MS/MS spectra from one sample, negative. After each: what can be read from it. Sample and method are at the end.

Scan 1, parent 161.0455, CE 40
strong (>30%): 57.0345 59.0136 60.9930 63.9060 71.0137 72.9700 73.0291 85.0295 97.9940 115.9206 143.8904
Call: Ion formula C6H9O5-; adduct and structure open. Eluted at 14.2 min.
Peak assignments: 57.0345: C3H5O- (loss of C3H4O4) | 59.0136: C2H3O2- (loss of C4H6O3) | 60.9930: CHO3- (loss of C5H8O2) | 71.0137: C3H3O2- (loss of C3H6O3) | 73.0291: C3H5O2- (loss of C3H4O3) | 85.0295: C4H5O2- (loss of C2H4O3)

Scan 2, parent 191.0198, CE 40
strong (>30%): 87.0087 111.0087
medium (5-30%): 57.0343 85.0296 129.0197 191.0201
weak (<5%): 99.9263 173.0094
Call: [M-H]-, C6H8O7, O=C(O)CC(O)(CC(=O)O)C(=O)O, Citric acid [level 2]. Belongs to Organic acids and derivatives / Carboxylic acids and derivatives. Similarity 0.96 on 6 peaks. Eluted at 14.2 min.
Peak assignments: 57.0343: C3H5O- (loss of C3H2O6) | 85.0296: C4H5O2- (loss of C2H2O5) | 87.0087: C3H3O3- (loss of C3H4O4) | 111.0087: C5H3O3- (loss of CH4O4) | 129.0197: C5H5O4- (loss of CH2O3) | 173.0094: C6H5O6- (loss of H2O) | 191.0201: precursor

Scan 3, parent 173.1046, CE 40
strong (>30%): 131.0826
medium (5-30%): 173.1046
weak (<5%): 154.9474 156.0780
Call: Arginine, NC(N)=NCCCC(N)C(=O)O; C6H14N4O2, [M-H]-. No standard was run. Class: Carboxylic acids and derivatives. Eluted at 14.2 min.
Possible structures for C6H14N4O2 [M-H]- (probability): Arginine, NC(N)=NCCCC(N)C(=O)O, p=0.92 | something else, p=0.08
Peak assignments: 131.0826: C5H11N2O2- (loss of CH2N2) | 173.1046: precursor

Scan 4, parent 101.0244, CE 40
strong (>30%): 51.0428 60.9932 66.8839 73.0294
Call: Ion formula C4H5O3-; adduct and structure open. Eluted at 14.3 min.
Peak assignments: 60.9932: CHO3- (loss of C3H4) | 73.0294: C3H5O2- (loss of CO)

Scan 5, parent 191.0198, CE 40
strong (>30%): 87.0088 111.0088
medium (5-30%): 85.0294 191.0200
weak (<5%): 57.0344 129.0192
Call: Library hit: Citric acid; C6H8O7; [M-H]-; O=C(O)CC(O)(CC(=O)O)C(=O)O. Compound class: Organic acids and derivatives > Carboxylic acids and derivatives. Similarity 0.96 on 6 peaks. Eluted at 14.4 min.
Peak assignments: 57.0344: C3H5O- (loss of C3H2O6) | 85.0294: C4H5O2- (loss of C2H2O5) | 87.0088: C3H3O3- (loss of C3H4O4) | 111.0088: C5H3O3- (loss of CH4O4) | 129.0192: C5H5O4- (loss of CH2O3) | 191.0200: precursor

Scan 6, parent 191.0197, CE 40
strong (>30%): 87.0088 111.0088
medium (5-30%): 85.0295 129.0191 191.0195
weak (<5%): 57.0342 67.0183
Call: C6H8O7, seen as [M-H]-. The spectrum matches Citric acid, O=C(O)CC(O)(CC(=O)O)C(=O)O (MSI level 2). Belongs to Carboxylic acids and derivatives. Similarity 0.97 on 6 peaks. Eluted at 14.5 min.
Peak assignments: 57.0342: C3H5O- (loss of C3H2O6) | 85.0295: C4H5O2- (loss of C2H2O5) | 87.0088: C3H3O3- (loss of C3H4O4) | 111.0088: C5H3O3- (loss of CH4O4) | 129.0191: C5H5O4- (loss of CH2O3) | 191.0195: precursor

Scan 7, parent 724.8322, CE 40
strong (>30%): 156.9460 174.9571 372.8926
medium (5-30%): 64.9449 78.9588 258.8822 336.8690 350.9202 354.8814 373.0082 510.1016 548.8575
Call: No confident match or formula. Eluted at 14.6 min.

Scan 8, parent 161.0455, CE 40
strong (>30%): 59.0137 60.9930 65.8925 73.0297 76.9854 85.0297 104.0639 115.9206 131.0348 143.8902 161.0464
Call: Ion formula C6H9O5-; adduct and structure open. Eluted at 14.6 min.
Peak assignments: 59.0137: C2H3O2- (loss of C4H6O3) | 60.9930: CHO3- (loss of C5H8O2) | 73.0297: C3H5O2- (loss of C3H4O3) | 85.0297: C4H5O2- (loss of C2H4O3) | 131.0348: C5H7O4- (loss of CH2O) | 161.0464: precursor

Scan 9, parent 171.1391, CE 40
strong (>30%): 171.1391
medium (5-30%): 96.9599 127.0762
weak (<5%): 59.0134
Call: C10H19O2-; most likely C10H20O2 as [M-H]-. No structure assigned. Eluted at 14.7 min.
Peak assignments: 59.0134: C2H3O2- (loss of C8H16) | 127.0762: C7H11O2- (loss of C3H8) | 171.1391: precursor

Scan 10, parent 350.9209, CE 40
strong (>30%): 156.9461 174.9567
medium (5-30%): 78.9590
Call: Not annotated. Eluted at 14.7 min.

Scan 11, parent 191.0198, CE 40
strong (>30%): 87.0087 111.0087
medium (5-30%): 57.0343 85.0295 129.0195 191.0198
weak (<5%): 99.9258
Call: C6H8O7, seen as [M-H]-. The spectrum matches Citric acid, O=C(O)CC(O)(CC(=O)O)C(=O)O (MSI level 2). (Organic acids and derivatives > Carboxylic acids and derivatives). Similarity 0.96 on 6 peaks. Eluted at 14.7 min.
Peak assignments: 57.0343: C3H5O- (loss of C3H2O6) | 85.0295: C4H5O2- (loss of C2H2O5) | 87.0087: C3H3O3- (loss of C3H4O4) | 111.0087: C5H3O3- (loss of CH4O4) | 129.0195: C5H5O4- (loss of CH2O3) | 191.0198: precursor

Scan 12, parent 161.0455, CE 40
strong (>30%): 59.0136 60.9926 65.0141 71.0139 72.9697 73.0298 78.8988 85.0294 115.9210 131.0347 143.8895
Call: Ion formula C6H9O5-; adduct and structure open. Eluted at 14.7 min.
Peak assignments: 59.0136: C2H3O2- (loss of C4H6O3) | 60.9926: CHO3- (loss of C5H8O2) | 71.0139: C3H3O2- (loss of C3H6O3) | 73.0298: C3H5O2- (loss of C3H4O3) | 85.0294: C4H5O2- (loss of C2H4O3) | 131.0347: C5H7O4- (loss of CH2O)

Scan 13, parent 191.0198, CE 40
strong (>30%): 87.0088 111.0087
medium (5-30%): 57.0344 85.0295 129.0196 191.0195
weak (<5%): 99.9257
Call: [M-H]-, C6H8O7, OC(=O)C(O)(CC(=O)O)CC(=O)O, Citric acid [level 2]. Belongs to Carboxylic acids and derivatives. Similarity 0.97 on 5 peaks. Eluted at 14.9 min.
Peak assignments: 57.0344: C3H5O- (loss of C3H2O6) | 85.0295: C4H5O2- (loss of C2H2O5) | 87.0088: C3H3O3- (loss of C3H4O4) | 111.0087: C5H3O3- (loss of CH4O4) | 129.0196: C5H5O4- (loss of CH2O3) | 191.0195: precursor

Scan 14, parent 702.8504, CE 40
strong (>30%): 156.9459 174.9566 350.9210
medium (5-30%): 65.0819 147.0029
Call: Unknown. Eluted at 14.9 min.

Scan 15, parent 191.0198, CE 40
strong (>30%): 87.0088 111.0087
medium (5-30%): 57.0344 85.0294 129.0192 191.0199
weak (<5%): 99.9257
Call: Putatively Citric acid (C6H8O7, [M-H]-): O=C(O)CC(O)(CC(=O)O)C(=O)O. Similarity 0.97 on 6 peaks. Eluted at 15.1 min.
Peak assignments: 57.0344: C3H5O- (loss of C3H2O6) | 85.0294: C4H5O2- (loss of C2H2O5) | 87.0088: C3H3O3- (loss of C3H4O4) | 111.0087: C5H3O3- (loss of CH4O4) | 129.0192: C5H5O4- (loss of CH2O3) | 191.0199: precursor

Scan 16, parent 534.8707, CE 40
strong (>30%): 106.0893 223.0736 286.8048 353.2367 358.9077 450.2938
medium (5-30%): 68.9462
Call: Not annotated. Eluted at 15.1 min.

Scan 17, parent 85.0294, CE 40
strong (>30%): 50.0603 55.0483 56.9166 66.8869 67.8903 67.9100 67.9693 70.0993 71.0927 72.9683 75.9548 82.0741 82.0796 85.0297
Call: Unassigned. Eluted at 15.1 min.

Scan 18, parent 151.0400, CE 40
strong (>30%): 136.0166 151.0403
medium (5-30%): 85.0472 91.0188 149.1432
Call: Ion formula C8H7O3-; adduct and structure open. Eluted at 15.2 min.
Peak assignments: 136.0166: C7H4O3-• | 151.0403: precursor

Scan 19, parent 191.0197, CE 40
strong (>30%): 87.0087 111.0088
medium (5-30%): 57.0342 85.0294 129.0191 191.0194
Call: [M-H]-, C6H8O7, O=C(O)C(O)(CC(=O)O)CC(=O)O, Citric acid [level 2]. Compound class: Organic acids and derivatives > Carboxylic acids and derivatives. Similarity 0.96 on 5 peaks. Eluted at 15.3 min.
Peak assignments: 57.0342: C3H5O- (loss of C3H2O6) | 85.0294: C4H5O2- (loss of C2H2O5) | 87.0087: C3H3O3- (loss of C3H4O4) | 111.0088: C5H3O3- (loss of CH4O4) | 129.0191: C5H5O4- (loss of CH2O3) | 191.0194: precursor

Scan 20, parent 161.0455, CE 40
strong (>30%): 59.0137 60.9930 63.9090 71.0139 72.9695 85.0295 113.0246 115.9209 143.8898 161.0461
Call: Ion formula C6H9O5-; adduct and structure open. Eluted at 15.3 min.
Peak assignments: 59.0137: C2H3O2- (loss of C4H6O3) | 60.9930: CHO3- (loss of C5H8O2) | 71.0139: C3H3O2- (loss of C3H6O3) | 85.0295: C4H5O2- (loss of C2H4O3) | 113.0246: C5H5O3- (loss of CH4O2) | 161.0461: precursor

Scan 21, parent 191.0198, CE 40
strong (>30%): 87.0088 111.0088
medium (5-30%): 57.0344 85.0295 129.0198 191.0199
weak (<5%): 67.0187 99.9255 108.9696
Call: [M-H]- of Citric acid (C6H8O7); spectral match. O=C(O)CC(O)(CC(=O)O)C(=O)O No standard was run, so an isomer is possible. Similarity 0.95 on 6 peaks. Eluted at 15.4 min.
Peak assignments: 57.0344: C3H5O- (loss of C3H2O6) | 67.0187: C4H3O- (loss of C2H4O6) | 85.0295: C4H5O2- (loss of C2H2O5) | 87.0088: C3H3O3- (loss of C3H4O4) | 111.0088: C5H3O3- (loss of CH4O4) | 129.0198: C5H5O4- (loss of CH2O3) | 191.0199: precursor

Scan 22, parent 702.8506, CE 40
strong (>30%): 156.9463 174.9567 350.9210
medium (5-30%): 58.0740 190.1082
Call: Unknown. Eluted at 15.4 min.

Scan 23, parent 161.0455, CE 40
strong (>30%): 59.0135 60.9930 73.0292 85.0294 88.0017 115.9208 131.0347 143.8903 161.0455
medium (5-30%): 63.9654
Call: Ion formula C6H9O5-; adduct and structure open. Eluted at 15.5 min.
Peak assignments: 59.0135: C2H3O2- (loss of C4H6O3) | 60.9930: CHO3- (loss of C5H8O2) | 73.0292: C3H5O2- (loss of C3H4O3) | 85.0294: C4H5O2- (loss of C2H4O3) | 131.0347: C5H7O4- (loss of CH2O) | 161.0455: precursor

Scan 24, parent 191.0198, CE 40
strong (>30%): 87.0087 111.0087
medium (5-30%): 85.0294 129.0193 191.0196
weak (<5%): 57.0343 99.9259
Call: Putatively Citric acid (C6H8O7, [M-H]-): O=C(O)CC(O)(CC(=O)O)C(=O)O. (Carboxylic acids and derivatives). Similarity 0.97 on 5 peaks. Eluted at 15.6 min.
Peak assignments: 57.0343: C3H5O- (loss of C3H2O6) | 85.0294: C4H5O2- (loss of C2H2O5) | 87.0087: C3H3O3- (loss of C3H4O4) | 111.0087: C5H3O3- (loss of CH4O4) | 129.0193: C5H5O4- (loss of CH2O3) | 191.0196: precursor

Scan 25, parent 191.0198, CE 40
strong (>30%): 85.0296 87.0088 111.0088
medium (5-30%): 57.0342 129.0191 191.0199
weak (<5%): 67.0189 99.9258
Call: Level 2: Citric acid | C6H8O7 | [M-H]- | O=C(O)CC(O)(CC(=O)O)C(=O)O. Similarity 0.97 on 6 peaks. Eluted at 15.8 min.
Peak assignments: 57.0342: C3H5O- (loss of C3H2O6) | 67.0189: C4H3O- (loss of C2H4O6) | 85.0296: C4H5O2- (loss of C2H2O5) | 87.0088: C3H3O3- (loss of C3H4O4) | 111.0088: C5H3O3- (loss of CH4O4) | 129.0191: C5H5O4- (loss of CH2O3) | 191.0199: precursor

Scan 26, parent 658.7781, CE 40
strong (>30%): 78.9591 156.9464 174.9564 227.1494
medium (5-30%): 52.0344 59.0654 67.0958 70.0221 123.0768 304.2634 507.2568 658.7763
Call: No annotation. Eluted at 15.9 min.

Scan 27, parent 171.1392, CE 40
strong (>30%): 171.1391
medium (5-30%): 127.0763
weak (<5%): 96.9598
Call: C10H19O2-; most likely C10H20O2 as [M-H]-. No structure assigned. Eluted at 15.9 min.
Peak assignments: 127.0763: C7H11O2- (loss of C3H8) | 171.1391: precursor

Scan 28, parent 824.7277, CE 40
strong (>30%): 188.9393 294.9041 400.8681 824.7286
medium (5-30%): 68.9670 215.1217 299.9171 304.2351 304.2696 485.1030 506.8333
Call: Not annotated. Eluted at 16.2 min.

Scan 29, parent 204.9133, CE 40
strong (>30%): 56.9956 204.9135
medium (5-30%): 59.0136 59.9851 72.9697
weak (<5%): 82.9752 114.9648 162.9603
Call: No annotation. Eluted at 16.3 min.

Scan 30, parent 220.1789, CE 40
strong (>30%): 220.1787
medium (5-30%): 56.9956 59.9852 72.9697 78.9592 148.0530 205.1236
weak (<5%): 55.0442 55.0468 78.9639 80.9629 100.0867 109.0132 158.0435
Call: No confident match or formula. Eluted at 16.5 min.

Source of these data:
MS platform: Thermo Q Exactive HF-X Orbitrap
Preparation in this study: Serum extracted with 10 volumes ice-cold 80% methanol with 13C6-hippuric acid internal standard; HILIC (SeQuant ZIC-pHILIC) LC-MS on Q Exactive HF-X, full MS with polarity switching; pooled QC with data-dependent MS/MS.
Run type: pooled QC
Method: negative ion data-dependent MS/MS
This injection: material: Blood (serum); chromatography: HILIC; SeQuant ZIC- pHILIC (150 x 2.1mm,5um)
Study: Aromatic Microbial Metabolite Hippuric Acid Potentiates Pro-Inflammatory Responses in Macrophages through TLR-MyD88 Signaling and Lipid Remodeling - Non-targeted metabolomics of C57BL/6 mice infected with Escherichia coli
